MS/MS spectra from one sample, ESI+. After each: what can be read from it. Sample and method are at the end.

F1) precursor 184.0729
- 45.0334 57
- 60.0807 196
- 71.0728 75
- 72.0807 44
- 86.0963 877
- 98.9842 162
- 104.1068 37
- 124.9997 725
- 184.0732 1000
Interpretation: Composition C5H15NO4P+; not identified further. Observed at 885 s. CE 50.
Annotated peaks: 45.0334 C2H5O+ (C3H10NO3P lost) | 60.0807 C3H10N+ (C2H5O4P lost) | 72.0807 C4H10N+ (CH5O4P lost) | 86.0963 C5H12N+ (H3PO4 lost) | 98.9842 H4O4P+ (C5H11N lost) | 104.1068 C5H14NO+ (HPO3 lost) | 124.9997 C2H6O4P+ (C3H9N lost) | 184.0732 C5H15NO4P+ (precursor)

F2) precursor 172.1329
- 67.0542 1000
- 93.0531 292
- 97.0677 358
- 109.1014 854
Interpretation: Composition C9H18NO2+; not identified further. Observed at 896 s. CE 50.
Annotated peaks: 67.0542 C5H7+ (C4H11NO2 lost) | 109.1014 C8H13+ (CH5NO2 lost)

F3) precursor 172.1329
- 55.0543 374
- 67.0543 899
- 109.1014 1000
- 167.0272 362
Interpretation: Composition C9H18NO2+; not identified further. Observed at 884 s. CE 50.
Annotated peaks: 55.0543 C4H7+ (C5H11NO2 lost) | 67.0543 C5H7+ (C4H11NO2 lost) | 109.1014 C8H13+ (CH5NO2 lost)

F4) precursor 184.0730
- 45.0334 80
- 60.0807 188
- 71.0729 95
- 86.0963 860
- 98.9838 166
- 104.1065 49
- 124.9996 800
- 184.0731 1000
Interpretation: Composition C5H15NO4P+; not identified further. Observed at 889 s. CE 50.
Annotated peaks: 45.0334 C2H5O+ (C3H10NO3P lost) | 60.0807 C3H10N+ (C2H5O4P lost) | 86.0963 C5H12N+ (H3PO4 lost) | 98.9838 H4O4P+ (C5H11N lost) | 104.1065 C5H14NO+ (HPO3 lost) | 124.9996 C2H6O4P+ (C3H9N lost) | 184.0731 C5H15NO4P+ (precursor)

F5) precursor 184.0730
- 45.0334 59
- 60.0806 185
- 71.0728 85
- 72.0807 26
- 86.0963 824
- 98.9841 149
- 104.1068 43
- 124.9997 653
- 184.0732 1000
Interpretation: Composition C5H15NO4P+; not identified further. Observed at 876 s. CE 50.
Annotated peaks: 45.0334 C2H5O+ (C3H10NO3P lost) | 60.0806 C3H10N+ (C2H5O4P lost) | 86.0963 C5H12N+ (H3PO4 lost) | 98.9841 H4O4P+ (C5H11N lost) | 104.1068 C5H14NO+ (HPO3 lost) | 124.9997 C2H6O4P+ (C3H9N lost) | 184.0732 C5H15NO4P+ (precursor)

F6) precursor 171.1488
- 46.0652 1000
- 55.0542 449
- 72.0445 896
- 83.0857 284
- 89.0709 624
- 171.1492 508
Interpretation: 3-Cyclohexyl-1,1-dimethylurea, CN(C)C(=O)NC1CCCCC1; C9H18N2O, [M+H]+. No standard was run. Class: Organic carbonic acids and derivatives. Observed at 891 s. CE 50.
Chance of each structure for C9H18N2O [M+H]+: 3-Cyclohexyl-1,1-dimethylurea, CN(C)C(=O)NC1CCCCC1, p=0.92 | not listed, p=0.08
Annotated peaks: 46.0652 C2H8N+ (C7H11NO lost) | 55.0542 C4H7+ (C5H12N2O lost) | 72.0445 C3H6NO+ (C6H13N lost) | 83.0857 C6H11+ from *C1CCCCC1 | 89.0709 C3H9N2O+ (C6H10 lost) | 171.1492 C9H19N2O+ (precursor)

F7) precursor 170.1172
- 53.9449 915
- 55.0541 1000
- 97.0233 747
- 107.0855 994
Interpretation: Composition C9H16NO2+; not identified further. Observed at 894 s. CE 50.
Annotated peaks: 55.0541 C4H7+ (C5H9NO2 lost) | 107.0855 C8H11+ (CH5NO2 lost)

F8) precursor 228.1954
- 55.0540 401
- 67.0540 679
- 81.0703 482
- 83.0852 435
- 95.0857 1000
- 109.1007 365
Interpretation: Composition C13H26NO2+; not identified further. Observed at 881 s. CE 50.
Annotated peaks: 55.0540 C4H7+ (C9H19NO2 lost) | 67.0540 C5H7+ (C8H19NO2 lost) | 81.0703 C6H9+ (C7H17NO2 lost) | 83.0852 C6H11+ (C7H15NO2 lost) | 95.0857 C7H11+ (C6H15NO2 lost) | 109.1007 C8H13+ (C5H13NO2 lost)

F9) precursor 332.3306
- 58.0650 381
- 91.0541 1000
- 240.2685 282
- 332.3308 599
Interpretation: Benzyl-dimethyl-tetradecylammonium, CCCCCCCCCCCCCC[N+](C)(C)Cc1ccccc1 or a close isomer (C23H42N, [M]+). Class: Benzene and substituted derivatives. Observed at 880 s. CE 50.
Chance of each structure for C23H42N [M]+: Benzyl-dimethyl-tetradecylammonium, CCCCCCCCCCCCCC[N+](C)(C)Cc1ccccc1, p=0.97 | not listed, p=0.03
Annotated peaks: 58.0650 C3H8N+ | 91.0541 C7H7+ | 240.2685 C16H34N+ (C7H8 lost) | 332.3308 C23H42N+ (precursor)

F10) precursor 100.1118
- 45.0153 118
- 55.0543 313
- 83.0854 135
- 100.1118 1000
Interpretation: Composition C6H14N+; not identified further. Observed at 887 s. CE 50.
Annotated peaks: 55.0543 C4H7+ (C2H7N lost) | 83.0854 C6H11+ (NH3 lost) | 100.1118 C6H14N+ (precursor)

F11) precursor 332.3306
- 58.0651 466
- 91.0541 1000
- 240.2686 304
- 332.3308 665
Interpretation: Composition C23H42N+; not identified further. Class: Benzene and substituted derivatives. Observed at 889 s. CE 50.
Annotated peaks: 58.0651 C3H8N+ | 91.0541 C7H7+ | 240.2686 C16H34N+ (C7H8 lost) | 332.3308 C23H42N+ (precursor)

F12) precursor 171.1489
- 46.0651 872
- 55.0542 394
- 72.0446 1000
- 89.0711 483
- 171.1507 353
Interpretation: Likely formula C9H18N2O ([M+H]+, ion C9H19N2O+). Class: Organic carbonic acids and derivatives. Observed at 876 s. CE 50.
Chance of each structure for C9H18N2O [M+H]+: 3-Cyclohexyl-1,1-dimethylurea, CN(C)C(=O)NC1CCCCC1, p=0.31 | not listed, p=0.69
Annotated peaks: 46.0651 C2H8N+ (C7H11NO lost) | 55.0542 C4H7+ (C5H12N2O lost) | 72.0446 C3H6NO+ (C6H13N lost) | 89.0711 C3H9N2O+ (C6H10 lost) | 171.1507 C9H19N2O+ (precursor)

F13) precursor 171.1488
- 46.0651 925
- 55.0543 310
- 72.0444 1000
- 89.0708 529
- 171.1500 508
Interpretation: 3-Cyclohexyl-1,1-dimethylurea, CN(C)C(=O)NC1CCCCC1; C9H18N2O, [M+H]+. No standard was run. Class: Organic carbonic acids and derivatives. Observed at 886 s. CE 50.
Chance of each structure for C9H18N2O [M+H]+: 3-Cyclohexyl-1,1-dimethylurea, CN(C)C(=O)NC1CCCCC1, p=0.92 | not listed, p=0.08
Annotated peaks: 46.0651 C2H8N+ (C7H11NO lost) | 55.0543 C4H7+ (C5H12N2O lost) | 72.0444 C3H6NO+ (C6H13N lost) | 89.0708 C3H9N2O+ (C6H10 lost) | 171.1500 C9H19N2O+ (precursor)

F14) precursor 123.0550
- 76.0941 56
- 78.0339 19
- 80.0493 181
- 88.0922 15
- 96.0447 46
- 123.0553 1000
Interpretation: Likely formula C6H6N2O ([M+H]+, ion C6H7N2O+). Observed at 889 s. CE 50.
Chance of each structure for C6H6N2O [M+H]+: Nicotinamide, NC(=O)c1cccnc1, p=0.48 | Isonicotinamide, NC(=O)c1ccncc1, p=0.12 | not listed, p=0.40
Annotated peaks: 78.0339 C5H4N+ (CH3NO lost) | 80.0493 C5H6N+ (HNCO lost) | 96.0447 C5H6NO+ (HCN lost) | 123.0553 C6H7N2O+ (precursor)

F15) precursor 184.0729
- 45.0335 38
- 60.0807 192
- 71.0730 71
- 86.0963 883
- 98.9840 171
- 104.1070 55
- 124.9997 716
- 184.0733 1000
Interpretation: Composition C5H15NO4P+; not identified further. Observed at 880 s. CE 50.
Annotated peaks: 45.0335 C2H5O+ (C3H10NO3P lost) | 60.0807 C3H10N+ (C2H5O4P lost) | 86.0963 C5H12N+ (H3PO4 lost) | 98.9840 H4O4P+ (C5H11N lost) | 104.1070 C5H14NO+ (HPO3 lost) | 124.9997 C2H6O4P+ (C3H9N lost) | 184.0733 C5H15NO4P+ (precursor)

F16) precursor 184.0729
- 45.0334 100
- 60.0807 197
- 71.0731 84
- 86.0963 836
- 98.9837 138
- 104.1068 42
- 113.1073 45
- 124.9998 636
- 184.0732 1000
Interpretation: Composition C5H15NO4P+; not identified further. Observed at 894 s. CE 50.
Annotated peaks: 45.0334 C2H5O+ (C3H10NO3P lost) | 60.0807 C3H10N+ (C2H5O4P lost) | 86.0963 C5H12N+ (H3PO4 lost) | 98.9837 H4O4P+ (C5H11N lost) | 104.1068 C5H14NO+ (HPO3 lost) | 124.9998 C2H6O4P+ (C3H9N lost) | 184.0732 C5H15NO4P+ (precursor)

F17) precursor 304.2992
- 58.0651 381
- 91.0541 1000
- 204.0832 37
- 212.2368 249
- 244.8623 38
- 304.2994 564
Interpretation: Benzododecinium, CCCCCCCCCCCC[N+](C)(C)Cc1ccccc1 or a close isomer (C21H38N, [M]+). Class: Benzene and substituted derivatives. Observed at 898 s. CE 50.
Chance of each structure for C21H38N [M]+: Benzododecinium, CCCCCCCCCCCC[N+](C)(C)Cc1ccccc1, p=0.97 | not listed, p=0.03
Annotated peaks: 58.0651 C3H8N+ | 91.0541 C7H7+ | 212.2368 C14H30N+ (C7H8 lost) | 304.2994 C21H38N+ (precursor)

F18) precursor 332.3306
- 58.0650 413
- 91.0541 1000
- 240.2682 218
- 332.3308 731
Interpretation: Composition C23H42N+; not identified further. Class: Benzene and substituted derivatives. Observed at 885 s. CE 50.
Annotated peaks: 58.0650 C3H8N+ | 91.0541 C7H7+ | 240.2682 C16H34N+ (C7H8 lost) | 332.3308 C23H42N+ (precursor)

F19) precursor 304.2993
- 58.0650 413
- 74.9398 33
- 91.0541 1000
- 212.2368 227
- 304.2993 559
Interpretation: Benzododecinium, CCCCCCCCCCCC[N+](C)(C)Cc1ccccc1 or a close isomer (C21H38N, [M]+). Class: Benzene and substituted derivatives. Observed at 893 s. CE 50.
Chance of each structure for C21H38N [M]+: Benzododecinium, CCCCCCCCCCCC[N+](C)(C)Cc1ccccc1, p=0.97 | not listed, p=0.03
Annotated peaks: 58.0650 C3H8N+ | 91.0541 C7H7+ | 212.2368 C14H30N+ (C7H8 lost) | 304.2993 C21H38N+ (precursor)

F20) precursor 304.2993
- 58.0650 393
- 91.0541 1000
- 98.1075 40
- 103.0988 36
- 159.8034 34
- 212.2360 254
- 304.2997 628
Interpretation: Benzododecinium, CCCCCCCCCCCC[N+](C)(C)Cc1ccccc1 or a close isomer (C21H38N, [M]+). Class: Benzene and substituted derivatives. Observed at 888 s. CE 50.
Chance of each structure for C21H38N [M]+: Benzododecinium, CCCCCCCCCCCC[N+](C)(C)Cc1ccccc1, p=0.97 | not listed, p=0.03
Annotated peaks: 58.0650 C3H8N+ | 91.0541 C7H7+ | 304.2997 C21H38N+ (precursor)

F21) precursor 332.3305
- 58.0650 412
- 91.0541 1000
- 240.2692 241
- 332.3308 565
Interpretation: Benzyl-dimethyl-tetradecylammonium, CCCCCCCCCCCCCC[N+](C)(C)Cc1ccccc1 or a close isomer (C23H42N, [M]+). Class: Benzene and substituted derivatives. Observed at 894 s. CE 50.
Chance of each structure for C23H42N [M]+: Benzyl-dimethyl-tetradecylammonium, CCCCCCCCCCCCCC[N+](C)(C)Cc1ccccc1, p=0.96 | not listed, p=0.04
Annotated peaks: 58.0650 C3H8N+ | 91.0541 C7H7+ | 240.2692 C16H34N+ (C7H8 lost) | 332.3308 C23H42N+ (precursor)

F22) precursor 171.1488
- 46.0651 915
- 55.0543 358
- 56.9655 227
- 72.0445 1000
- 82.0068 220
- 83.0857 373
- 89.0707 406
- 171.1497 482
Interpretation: 3-Cyclohexyl-1,1-dimethylurea, CN(C)C(=O)NC1CCCCC1; C9H18N2O, [M+H]+. No standard was run. Class: Organic carbonic acids and derivatives. Observed at 880 s. CE 50.
Chance of each structure for C9H18N2O [M+H]+: 3-Cyclohexyl-1,1-dimethylurea, CN(C)C(=O)NC1CCCCC1, p=0.92 | not listed, p=0.08
Annotated peaks: 46.0651 C2H8N+ (C7H11NO lost) | 55.0543 C4H7+ (C5H12N2O lost) | 72.0445 C3H6NO+ (C6H13N lost) | 83.0857 C6H11+ from *C1CCCCC1 | 89.0707 C3H9N2O+ (C6H10 lost) | 171.1497 C9H19N2O+ (precursor)

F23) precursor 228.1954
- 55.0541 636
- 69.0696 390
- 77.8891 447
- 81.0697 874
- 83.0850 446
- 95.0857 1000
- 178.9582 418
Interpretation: Composition C13H26NO2+; not identified further. Observed at 886 s. CE 50.
Annotated peaks: 55.0541 C4H7+ (C9H19NO2 lost) | 69.0696 C5H9+ (C8H17NO2 lost) | 81.0697 C6H9+ (C7H17NO2 lost) | 83.0850 C6H11+ (C7H15NO2 lost) | 95.0857 C7H11+ (C6H15NO2 lost)

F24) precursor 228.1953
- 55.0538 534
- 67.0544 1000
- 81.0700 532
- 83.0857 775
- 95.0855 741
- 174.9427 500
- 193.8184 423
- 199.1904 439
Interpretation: Composition C13H26NO2+; not identified further. Observed at 890 s. CE 50.
Annotated peaks: 55.0538 C4H7+ (C9H19NO2 lost) | 67.0544 C5H7+ (C8H19NO2 lost) | 81.0700 C6H9+ (C7H17NO2 lost) | 83.0857 C6H11+ (C7H15NO2 lost) | 95.0855 C7H11+ (C6H15NO2 lost)

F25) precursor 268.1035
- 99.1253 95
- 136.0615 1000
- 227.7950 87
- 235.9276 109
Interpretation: Composition C10H14N5O4+; not identified further. Observed at 897 s. CE 50.
Chance of each structure for C10H13N5O4 [M+H]+: 2-(hydroxymethyl)-5-(2-imino-1H-purin-9-yl)oxolane-3,4-diol, N=c1nc2c(c[nH]1)ncn2C1OC(CO)C(O)C1O, p=0.15 | Adenosine, Nc1ncnc2c1ncn2C1OC(CO)C(O)C1O, p=0.05 | 2-(6-aminopurin-9-yl)oxane-3,4,5-triol, Nc1ncnc2c1ncn2C1OCC(O)C(O)C1O, p=0.05 | not listed, p=0.75
Annotated peaks: 136.0615 C5H6N5+ (C5H8O4 lost)

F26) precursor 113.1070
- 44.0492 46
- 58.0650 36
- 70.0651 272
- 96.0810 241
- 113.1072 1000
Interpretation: Likely formula C6H12N2 ([M+H]+, ion C6H13N2+). Observed at 888 s. CE 50.
Annotated peaks: 44.0492 C2H6N+ (C4H7N lost) | 58.0650 C3H8N+ (C3H5N lost) | 70.0651 C4H8N+ (C2H5N lost) | 96.0810 C6H10N+ (NH3 lost) | 113.1072 C6H13N2+ (precursor)

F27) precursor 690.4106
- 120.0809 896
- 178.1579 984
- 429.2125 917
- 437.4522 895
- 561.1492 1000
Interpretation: No annotation. Observed at 876 s. CE 50.

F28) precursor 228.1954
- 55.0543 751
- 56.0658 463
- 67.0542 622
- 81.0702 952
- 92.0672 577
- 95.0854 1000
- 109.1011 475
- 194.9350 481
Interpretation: Composition C13H26NO2+; not identified further. Observed at 876 s. CE 50.
Annotated peaks: 55.0543 C4H7+ (C9H19NO2 lost) | 67.0542 C5H7+ (C8H19NO2 lost) | 81.0702 C6H9+ (C7H17NO2 lost) | 95.0854 C7H11+ (C6H15NO2 lost) | 109.1011 C8H13+ (C5H13NO2 lost)

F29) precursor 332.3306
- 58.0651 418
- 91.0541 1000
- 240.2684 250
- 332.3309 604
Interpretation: Composition C23H42N+; not identified further. Class: Benzene and substituted derivatives. Observed at 876 s. CE 50.
Annotated peaks: 58.0651 C3H8N+ | 91.0541 C7H7+ | 240.2684 C16H34N+ (C7H8 lost) | 332.3309 C23H42N+ (precursor)

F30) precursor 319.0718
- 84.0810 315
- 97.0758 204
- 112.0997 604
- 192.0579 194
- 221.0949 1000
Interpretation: Likely formula C8H19N2O7PS ([M+H]+, ion C8H20N2O7PS+). Class: Organic phosphoric acids and derivatives. Observed at 897 s. CE 50.
Chance of each structure for C8H19N2O7PS [M+H]+: O=P(O)(O)OCCN1CCN(CCS(=O)(=O)O)CC1 (in silico), p=0.24 | not listed, p=0.76
Annotated peaks: 84.0810 C5H10N+ | 97.0758 C5H9N2+ | 221.0949 C8H17N2O3S+ (H3PO4 lost)

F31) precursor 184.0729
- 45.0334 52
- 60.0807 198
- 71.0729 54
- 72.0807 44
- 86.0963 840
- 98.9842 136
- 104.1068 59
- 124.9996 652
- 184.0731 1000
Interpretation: Composition C5H15NO4P+; not identified further. Observed at 899 s. CE 50.
Annotated peaks: 45.0334 C2H5O+ (C3H10NO3P lost) | 60.0807 C3H10N+ (C2H5O4P lost) | 72.0807 C4H10N+ (CH5O4P lost) | 86.0963 C5H12N+ (H3PO4 lost) | 98.9842 H4O4P+ (C5H11N lost) | 104.1068 C5H14NO+ (HPO3 lost) | 124.9996 C2H6O4P+ (C3H9N lost) | 184.0731 C5H15NO4P+ (precursor)

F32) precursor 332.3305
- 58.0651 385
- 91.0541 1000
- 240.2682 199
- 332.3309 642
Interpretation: Benzyl-dimethyl-tetradecylammonium, CCCCCCCCCCCCCC[N+](C)(C)Cc1ccccc1 or a close isomer (C23H42N, [M]+). Class: Benzene and substituted derivatives. Observed at 899 s. CE 50.
Chance of each structure for C23H42N [M]+: Benzyl-dimethyl-tetradecylammonium, CCCCCCCCCCCCCC[N+](C)(C)Cc1ccccc1, p=0.96 | not listed, p=0.04
Annotated peaks: 58.0651 C3H8N+ | 91.0541 C7H7+ | 240.2682 C16H34N+ (C7H8 lost) | 332.3309 C23H42N+ (precursor)

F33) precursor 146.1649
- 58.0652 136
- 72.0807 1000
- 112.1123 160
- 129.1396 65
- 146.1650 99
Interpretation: spermidine, NCCCCNCCCN; C7H19N3, [M+H]+. No standard was run. Class: Organonitrogen compounds. Observed at 878 s. CE 50.
Chance of each structure for C7H19N3 [M+H]+: spermidine, NCCCCNCCCN, p=0.91 | not listed, p=0.09
Annotated peaks: 58.0652 C3H8N+ (C4H12N2 lost) | 72.0807 C4H10N+ from *CCCCN | 146.1650 C7H20N3+ (precursor)

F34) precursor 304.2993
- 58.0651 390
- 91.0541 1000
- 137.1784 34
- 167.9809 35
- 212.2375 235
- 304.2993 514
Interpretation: Composition C21H38N+; not identified further. Class: Benzene and substituted derivatives. Observed at 884 s. CE 50.
Annotated peaks: 58.0651 C3H8N+ | 91.0541 C7H7+ | 212.2375 C14H30N+ (C7H8 lost) | 304.2993 C21H38N+ (precursor)

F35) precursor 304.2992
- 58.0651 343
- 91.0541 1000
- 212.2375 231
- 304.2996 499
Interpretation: Benzododecinium, CCCCCCCCCCCC[N+](C)(C)Cc1ccccc1 or a close isomer (C21H38N, [M]+). Class: Benzene and substituted derivatives. Observed at 879 s. CE 50.
Chance of each structure for C21H38N [M]+: Benzododecinium, CCCCCCCCCCCC[N+](C)(C)Cc1ccccc1, p=0.97 | not listed, p=0.03
Annotated peaks: 58.0651 C3H8N+ | 91.0541 C7H7+ | 212.2375 C14H30N+ (C7H8 lost) | 304.2996 C21H38N+ (precursor)

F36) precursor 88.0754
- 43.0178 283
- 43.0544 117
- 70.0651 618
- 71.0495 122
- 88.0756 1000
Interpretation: Likely formula C4H9NO ([M+H]+, ion C4H10NO+). Observed at 879 s. CE 50.
Chance of each structure for C4H9NO [M+H]+: 3-aminobutan-2-one, CC(=O)C(C)N, p=0.19 | not listed, p=0.81
Annotated peaks: 43.0178 C2H3O+ (C2H7N lost) | 43.0544 C3H7+ (CH3NO lost) | 70.0651 C4H8N+ (H2O lost) | 71.0495 C4H7O+ (NH3 lost) | 88.0756 C4H10NO+ (precursor)

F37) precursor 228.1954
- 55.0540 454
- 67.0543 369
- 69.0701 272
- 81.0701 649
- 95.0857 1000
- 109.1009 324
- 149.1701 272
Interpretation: Composition C13H26NO2+; not identified further. Observed at 895 s. CE 50.
Annotated peaks: 55.0540 C4H7+ (C9H19NO2 lost) | 67.0543 C5H7+ (C8H19NO2 lost) | 69.0701 C5H9+ (C8H17NO2 lost) | 81.0701 C6H9+ (C7H17NO2 lost) | 95.0857 C7H11+ (C6H15NO2 lost) | 109.1009 C8H13+ (C5H13NO2 lost)

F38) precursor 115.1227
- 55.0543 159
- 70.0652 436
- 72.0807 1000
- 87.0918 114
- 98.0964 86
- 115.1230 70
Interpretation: Likely formula C6H14N2 ([M+H]+, ion C6H15N2+). Observed at 888 s. CE 50.
Chance of each structure for C6H14N2 [M+H]+: 2,4,5-trimethylimidazolidine, CC1NC(C)C(C)N1, p=0.05 | 2-methyl-1,3-diazepane, CC1NCCCCN1, p=0.04 | N'-ethenylbutane-1,4-diamine, C=CNCCCCN, p=0.04 | 2-(aziridin-1-yl)-2-methylpropan-1-amine, CC(C)(CN)N1CC1, p=0.03 | not listed, p=0.84
Annotated peaks: 55.0543 C4H7+ (C2H8N2 lost) | 70.0652 C4H8N+ (C2H7N lost) | 72.0807 C4H10N+ (C2H5N lost) | 87.0918 C4H11N2+ (C2H4 lost) | 98.0964 C6H12N+ (NH3 lost) | 115.1230 C6H15N2+ (precursor)

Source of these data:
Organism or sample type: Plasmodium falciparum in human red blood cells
Acquired on: Thermo Orbitrap Exploris 240
Sample metadata: dose: 41 µM; time: 12 h; material: red blood cells; strain: PfD7-GFP; health: infected; chromatography: HILIC; Atlantis Premier BEH Z-HILIC (100 x 2.1mm, 1.7um)
Project: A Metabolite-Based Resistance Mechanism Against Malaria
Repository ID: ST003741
